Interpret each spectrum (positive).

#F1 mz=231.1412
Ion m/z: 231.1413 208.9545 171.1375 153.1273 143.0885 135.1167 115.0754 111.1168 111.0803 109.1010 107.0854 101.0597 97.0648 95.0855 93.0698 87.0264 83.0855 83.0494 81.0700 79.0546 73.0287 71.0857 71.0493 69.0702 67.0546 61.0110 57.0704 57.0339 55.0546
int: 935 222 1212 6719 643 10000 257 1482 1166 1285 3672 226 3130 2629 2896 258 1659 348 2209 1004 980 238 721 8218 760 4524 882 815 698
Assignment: Fragments: 153.1273 C10H17O+, 135.1167 C10H15+, 69.0702 C5H9+, 61.0110 C2H5S+. Ion formula C12H23O2S+; adduct and structure open. Eluted at 4.1 min.

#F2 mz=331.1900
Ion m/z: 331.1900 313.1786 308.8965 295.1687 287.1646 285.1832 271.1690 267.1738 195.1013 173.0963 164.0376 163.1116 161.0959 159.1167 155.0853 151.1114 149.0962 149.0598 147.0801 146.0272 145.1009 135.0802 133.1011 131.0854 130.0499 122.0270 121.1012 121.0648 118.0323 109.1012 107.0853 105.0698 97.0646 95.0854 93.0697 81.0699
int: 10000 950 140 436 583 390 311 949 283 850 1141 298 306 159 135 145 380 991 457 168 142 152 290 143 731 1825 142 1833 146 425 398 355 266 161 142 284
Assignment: Fragments: 313.1786 C20H25O3+, 149.0598 C9H9O2+, 121.0648 C8H9O+. Ion C20H27O4+, likely [M+H]+ of C20H26O4; structure open. Eluted at 4.4 min.
Possible structures for C20H26O4 [M+H]+ (probability): CC12CCC(=O)C=C1CCC1C2C(=O)CC2(C)C(C(=O)O)CCC12 (in silico), p=0.17 | CC12C=CC(=O)CC1=CCC1C2CCC2(C)C1CCC2(O)C(=O)O, p=0.04 | none of these, p=0.79

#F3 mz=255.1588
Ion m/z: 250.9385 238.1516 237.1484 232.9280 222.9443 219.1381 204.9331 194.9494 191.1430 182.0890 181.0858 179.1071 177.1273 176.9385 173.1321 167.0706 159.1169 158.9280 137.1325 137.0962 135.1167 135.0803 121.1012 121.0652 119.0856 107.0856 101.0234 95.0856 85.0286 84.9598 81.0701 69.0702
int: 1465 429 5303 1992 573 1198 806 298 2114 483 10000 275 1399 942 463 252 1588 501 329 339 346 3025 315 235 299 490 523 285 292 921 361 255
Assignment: Peaks explained: 237.1484 C14H21O3+, 181.0858 C10H13O3+, 135.0803 C9H11O+. Ion C14H23O4+, likely [M+H]+ of C14H22O4; structure open. Eluted at 4.4 min.

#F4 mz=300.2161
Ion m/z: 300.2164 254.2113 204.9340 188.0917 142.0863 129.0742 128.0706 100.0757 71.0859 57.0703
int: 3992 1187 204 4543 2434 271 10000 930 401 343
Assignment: Ion C16H30NO4+, likely [M+H]+ of C16H29NO4; structure open. Likely class: Carboxylic acids and derivatives. Eluted at 4.2 min.
Possible structures for C16H29NO4 [M+H]+ (probability): 4-(2-ethylhexoxy)-4-oxo-2-pyrrolidin-1-ylbutanoic acid, CCCCC(CC)COC(=O)CC(C(=O)O)N1CCCC1, p=0.22 | CCCCC(CC)COC(=O)CCN1CCCC1C(=O)O (in silico), p=0.08 | none of these, p=0.70

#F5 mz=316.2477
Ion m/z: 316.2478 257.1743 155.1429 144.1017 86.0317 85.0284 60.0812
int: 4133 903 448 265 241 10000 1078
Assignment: [M+H]+ of CAR 10:0, C17H33NO4; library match, given at the level the spectrum supports. The spectrum gives chain length, not branching or attachment site. Eluted at 4.7 min.

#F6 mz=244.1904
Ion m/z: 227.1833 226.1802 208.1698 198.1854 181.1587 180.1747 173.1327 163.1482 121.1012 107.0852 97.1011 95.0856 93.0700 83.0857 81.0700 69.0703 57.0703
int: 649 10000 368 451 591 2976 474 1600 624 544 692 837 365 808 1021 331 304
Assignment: Assigned ions: 226.1802 C13H24NO2+, 180.1747 C12H22N+, 163.1482 C12H19+, 95.0856 C7H11+, 83.0857 C6H11+, 81.0700 C6H9+. Ion C13H26NO3+, likely [M+H]+ of C13H25NO3; structure open. Likely class: Fatty Acyls. Eluted at 4.3 min.
Possible structures for C13H25NO3 [M+H]+ (probability): 13-amino-13-oxotridecanoic acid, NC(=O)CCCCCCCCCCCC(=O)O (in silico), p=0.21 | none of these, p=0.79

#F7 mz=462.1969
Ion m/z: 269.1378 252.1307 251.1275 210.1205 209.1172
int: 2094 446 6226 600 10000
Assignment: Ion C20H32NO11+, likely [M+NH4]+ of C20H28O11; structure open. Eluted at 4.5 min.

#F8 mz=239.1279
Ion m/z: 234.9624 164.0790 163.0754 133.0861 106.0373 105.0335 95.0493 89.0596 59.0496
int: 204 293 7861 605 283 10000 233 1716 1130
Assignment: Ion C13H19O4+, likely [M+H]+ of C13H18O4; structure open. Eluted at 4.3 min.
Possible structures for C13H18O4 [M+H]+ (probability): 2-[2-(2-methoxyethoxy)ethoxy]-1-phenylethanone, COCCOCCOCC(=O)c1ccccc1, p=0.14 | 1-(2-hydroxypropoxy)propan-2-yl benzoate, CC(O)COCC(C)OC(=O)c1ccccc1, p=0.09 | none of these, p=0.77

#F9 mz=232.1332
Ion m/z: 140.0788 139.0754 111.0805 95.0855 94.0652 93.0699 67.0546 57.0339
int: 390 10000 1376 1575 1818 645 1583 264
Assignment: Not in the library, but it fragments like Methfuroxam (Cc1oc(C)c(C(=O)Nc2ccccc2)c1C) offset by +2.0157 = +H2. Formula C14H17NO2, [M+H]+. Likely change: two more hydrogens (a reduced form). The formula is firmer than the structure. Eluted at 4.2 min.

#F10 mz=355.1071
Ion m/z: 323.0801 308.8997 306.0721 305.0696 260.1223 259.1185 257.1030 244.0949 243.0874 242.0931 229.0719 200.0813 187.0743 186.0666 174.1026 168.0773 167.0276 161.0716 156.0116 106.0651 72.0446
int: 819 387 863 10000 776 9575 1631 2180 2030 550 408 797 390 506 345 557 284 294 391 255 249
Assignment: Ion C14H19N4O5S+, likely [M+H]+ of C14H18N4O5S; structure open. Eluted at 4.1 min.

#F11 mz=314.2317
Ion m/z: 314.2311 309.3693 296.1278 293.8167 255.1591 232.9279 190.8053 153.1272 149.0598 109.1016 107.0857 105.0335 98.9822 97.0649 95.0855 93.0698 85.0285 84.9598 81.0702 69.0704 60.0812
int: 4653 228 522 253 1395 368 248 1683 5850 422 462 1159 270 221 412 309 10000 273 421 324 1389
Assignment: Fragments are those of a acylcarnitine. Mass fits CAR 10:1, C17H31NO4, as [M+H]+. Eluted at 4.1 min.

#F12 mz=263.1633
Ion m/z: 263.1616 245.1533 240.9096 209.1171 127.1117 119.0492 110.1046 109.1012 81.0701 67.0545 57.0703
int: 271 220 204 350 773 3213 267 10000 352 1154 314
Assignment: Fragment formulas: 119.0492 C8H7O+, 109.1012 C8H13+, 67.0545 C5H7+. Best ion formula, uncertain: C16H23O3+. Eluted at 4.5 min.

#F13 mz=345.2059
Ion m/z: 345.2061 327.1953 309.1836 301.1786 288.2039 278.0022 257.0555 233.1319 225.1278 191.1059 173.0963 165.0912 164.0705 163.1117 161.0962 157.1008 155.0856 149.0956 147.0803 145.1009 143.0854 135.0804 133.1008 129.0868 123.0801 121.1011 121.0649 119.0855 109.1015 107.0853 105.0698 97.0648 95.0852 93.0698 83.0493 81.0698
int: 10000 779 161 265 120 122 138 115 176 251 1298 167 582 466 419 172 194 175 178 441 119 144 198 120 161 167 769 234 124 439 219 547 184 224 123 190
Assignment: Assigned ions: 327.1953 C21H27O3+, 173.0963 C12H13O+, 163.1117 C11H15O+, 145.1009 C11H13+, 121.0649 C8H9O+, 97.0648 C6H9O+. Ion formula C21H29O4+; adduct and structure open. Likely class: Steroids and steroid derivatives. Eluted at 4.2 min.

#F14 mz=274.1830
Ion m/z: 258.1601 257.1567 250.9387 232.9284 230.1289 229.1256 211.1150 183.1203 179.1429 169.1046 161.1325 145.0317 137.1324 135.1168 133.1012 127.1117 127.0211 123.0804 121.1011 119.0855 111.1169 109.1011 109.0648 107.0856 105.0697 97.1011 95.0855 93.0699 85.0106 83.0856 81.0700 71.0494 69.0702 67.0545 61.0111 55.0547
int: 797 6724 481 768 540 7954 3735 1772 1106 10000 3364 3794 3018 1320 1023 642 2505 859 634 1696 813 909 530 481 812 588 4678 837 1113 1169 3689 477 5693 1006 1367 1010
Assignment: Ion formula C14H28NO2S+; adduct and structure open. Eluted at 4.5 min.

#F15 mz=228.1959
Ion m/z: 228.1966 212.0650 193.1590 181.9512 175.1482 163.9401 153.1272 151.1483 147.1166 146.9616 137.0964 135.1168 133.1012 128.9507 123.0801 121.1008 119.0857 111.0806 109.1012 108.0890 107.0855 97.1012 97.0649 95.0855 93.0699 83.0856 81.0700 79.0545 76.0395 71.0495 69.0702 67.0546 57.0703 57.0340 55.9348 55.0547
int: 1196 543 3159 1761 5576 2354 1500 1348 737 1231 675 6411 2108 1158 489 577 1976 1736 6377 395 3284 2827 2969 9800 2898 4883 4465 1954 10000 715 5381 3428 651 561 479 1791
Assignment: Ion formula C13H26NO2+; adduct and structure open. Eluted at 4.6 min.

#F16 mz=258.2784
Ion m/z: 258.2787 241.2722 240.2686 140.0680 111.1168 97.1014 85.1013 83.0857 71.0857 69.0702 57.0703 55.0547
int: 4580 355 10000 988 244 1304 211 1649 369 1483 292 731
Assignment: Ion C16H36NO+, likely [M+H]+ of C16H35NO; structure open. Eluted at 4.7 min.
Possible structures for C16H35NO [M+H]+ (probability): 1-aminohexadecan-2-ol, CCCCCCCCCCCCCCC(O)CN, p=0.22 | CCCCCCCCCCCCC(O)CCCN (in silico), p=0.03 | none of these, p=0.75

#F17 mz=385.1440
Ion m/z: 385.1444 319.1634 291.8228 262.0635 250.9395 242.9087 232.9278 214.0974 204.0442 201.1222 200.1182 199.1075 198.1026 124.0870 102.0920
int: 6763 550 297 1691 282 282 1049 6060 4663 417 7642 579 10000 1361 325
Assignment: Fragment formulas: 262.0635 C12H12N3O2S+, 214.0974 C12H12N3O+, 200.1182 C12H14N3+. Ion C18H21N6O2S+, likely [M+H]+ of C18H20N6O2S; structure open. Eluted at 4.2 min.
Possible structures for C18H20N6O2S [M+H]+ (probability): Cc1cc(C)nc(Nc2ccc(S(=O)(=O)Nc3nc(C)cc(C)n3)cc2)n1 (in silico), p=0.23 | none of these, p=0.77

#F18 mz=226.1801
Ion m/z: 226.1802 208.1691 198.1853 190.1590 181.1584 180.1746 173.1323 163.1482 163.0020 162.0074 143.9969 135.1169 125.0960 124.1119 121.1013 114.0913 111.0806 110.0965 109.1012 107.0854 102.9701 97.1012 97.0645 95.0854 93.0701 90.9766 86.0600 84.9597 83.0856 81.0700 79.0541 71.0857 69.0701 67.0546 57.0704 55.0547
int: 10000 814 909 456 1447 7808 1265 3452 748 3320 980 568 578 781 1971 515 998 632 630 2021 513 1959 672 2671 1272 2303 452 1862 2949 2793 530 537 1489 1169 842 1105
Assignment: Ion formula C13H24NO2+; adduct and structure open. Eluted at 4.3 min.
